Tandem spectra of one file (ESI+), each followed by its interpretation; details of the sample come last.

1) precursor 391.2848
Vs (above 50% of base peak): 355.2641 [C24H35O2+ (2 H2O lost)]	373.2740 [C24H37O3+ (H2O lost)] | S (15-50%): 159.1177 [C12H15+]	147.1154	356.2708	374.2808 | M (4-15%): 337.2527 [C24H33O+ (3 H2O lost)]	135.1190	95.0865 [C7H11+]	161.1307
What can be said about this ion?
Composition C24H39O4+; not identified further. Retention 359 s.

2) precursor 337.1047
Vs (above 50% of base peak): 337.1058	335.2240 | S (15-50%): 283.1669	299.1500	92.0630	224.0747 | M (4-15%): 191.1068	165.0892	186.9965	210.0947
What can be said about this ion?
Unassigned. Retention 425 s.

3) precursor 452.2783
Vs (above 50% of base peak): 452.2779 [C21H43NO7P+ precursor]	311.2589 [C19H35O3+] | S (15-50%): 434.2675 [C21H41NO6P+ (H2O lost)] | M (4-15%): 312.2618	280.2647 [C18H34NO+]	391.2284 [C19H36O6P+ (C2H7NO lost)]	216.0625	435.2661 | W (below 4%): 155.0094
Best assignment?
Fragments are those of a lysophosphatidylethanolamine. Mass fits LPE 16:1, C21H42NO7P, as [M+H]+. Retention 458 s.

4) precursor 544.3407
Vs (above 50% of base peak): 184.0745 [C5H15NO4P+]	544.3380 [C28H51NO7P+ precursor] | S (15-50%): 361.2751 [C23H37O3+] | M (4-15%): 542.3237	185.0757	125.0041	104.1088	498.4930	507.4996 | W (below 4%): 507.9927
Identity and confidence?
Lipid: LPC 20:4 (C28H50NO7P, [M+H]+). Retention 466 s.

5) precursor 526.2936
Vs (above 50% of base peak): 526.2932 [C27H45NO7P+ precursor] | S (15-50%): 385.2755 [C25H37O3+]	508.2836 [C27H43NO6P+ (H2O lost)] | M (4-15%): 524.2705	386.2755	481.2332	509.2888	184.0745 [C5H15NO4P+] | W (below 4%): 145.1014 [C11H13+]	354.2806 [C24H36NO+]
Which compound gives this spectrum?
Composition C27H45NO7P+; not identified further. Retention 474 s.

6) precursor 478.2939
Vs (above 50% of base peak): 478.2917 [C23H45NO7P+ precursor]	476.2767	337.2737 [C21H37O3+] | S (15-50%): 313.2748 [C19H37O3+]	433.2322	460.2810	164.0087 | M (4-15%): 120.9662	314.2784	338.2752
Annotation?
Lipid: LPE 18:2 (C23H44NO7P, [M+H]+). Retention 481 s.

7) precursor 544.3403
Vs (above 50% of base peak): 544.3400 [C28H51NO7P+ precursor]	184.0747 [C5H15NO4P+] | S (15-50%): 104.1084 [C5H14NO+]	542.3223 | M (4-15%): 483.2483	124.9999 [C2H6O4P+]	185.0759	484.2534	86.0972 [C5H12N+] | W (below 4%): 526.3331
Identity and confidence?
[M+H]+ of LPC 20:4, C28H50NO7P (rule-based lipid annotation). The chain is known only by its carbons and double bonds. Retention 482 s.

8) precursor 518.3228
Vs (above 50% of base peak): 518.3226 [C24H50NNaO7P+ precursor] | S (15-50%): 184.0742	313.2754 [C19H37O3+]	146.9825 [C2H5NaO4P+]	459.2491 [C21H41NaO7P+ (C3H9N lost)]	515.3163	515.8172	104.1078 [C5H14NO+] | M (4-15%): 314.2788	86.0979
Which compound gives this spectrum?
Composition C24H50NNaO7P+; not identified further. Retention 486 s.

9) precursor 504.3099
Vs (above 50% of base peak): 504.3083 [C25H47NO7P+ precursor]	363.2915 [C23H39O3+] | S (15-50%): 184.0718	496.3402	104.1083 [C5H14NO+] | M (4-15%): 486.2991 [C25H45NO6P+ (H2O lost)]	337.2776 [C24H35N+•]	459.2449	86.0971 [C5H12N+]	364.2931
Annotation?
Composition C25H47NO7P+; not identified further. Class: Glycerophospholipids. Retention 492 s.

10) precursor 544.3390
Vs (above 50% of base peak): 544.3386 [C26H52NNaO7P+ precursor]	184.0747 | S (15-50%): 146.9827 [C2H5NaO4P+]	485.2650 [C23H43NaO7P+ (C3H9N lost)]	339.2912 [C21H39O3+] | M (4-15%): 104.1078 [C5H14NO+]	541.3283	541.8314	542.3204	475.2127
Which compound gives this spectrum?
Composition C26H52NNaO7P+; not identified further. Retention 499 s.

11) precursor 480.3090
Vs (above 50% of base peak): 480.3089 [C23H47NO7P+ precursor]	339.2901 [C21H39O3+] | S (15-50%): 462.2979 [C23H45NO6P+ (H2O lost)] | M (4-15%): 340.2932	308.2959 [C20H38NO+]	463.3006	419.2560 [C21H40O6P+ (C2H7NO lost)] | W (below 4%): 216.0636 [C5H15NO6P+]	155.0113
Identity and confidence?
LPE 18:1, C23H46NO7P, [M+H]+; lysophosphatidylethanolamine by its class-specific fragments. Double-bond position and branching are not determined. Retention 500 s.

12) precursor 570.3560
Vs (above 50% of base peak): 570.3572 [C30H53NO7P+ precursor]	184.0743 [C5H15NO4P+] | S (15-50%): 104.1075 [C5H14NO+] | M (4-15%): 125.0016	86.0969 [C5H12N+]	185.0780	552.3491 [C30H51NO6P+ (H2O lost)] | W (below 4%): 389.3053	568.3361	258.1098
Which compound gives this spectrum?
[M+H]+ of LPC 22:5, C30H52NO7P (rule-based lipid annotation). Double-bond position and branching are not determined. Retention 503 s.

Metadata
Sample origin: Mus musculus
Mass spectrometer: Bruker impact HD (Q-TOF)
Preparation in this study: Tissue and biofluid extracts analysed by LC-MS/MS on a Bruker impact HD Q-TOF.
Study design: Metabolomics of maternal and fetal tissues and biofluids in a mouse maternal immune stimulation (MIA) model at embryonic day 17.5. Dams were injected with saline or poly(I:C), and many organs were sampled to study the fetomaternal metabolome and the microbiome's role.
Treatment: poly(I:C) (maternal immune stimulation)
Time: embryonic day 17.5
Material: colon
Title: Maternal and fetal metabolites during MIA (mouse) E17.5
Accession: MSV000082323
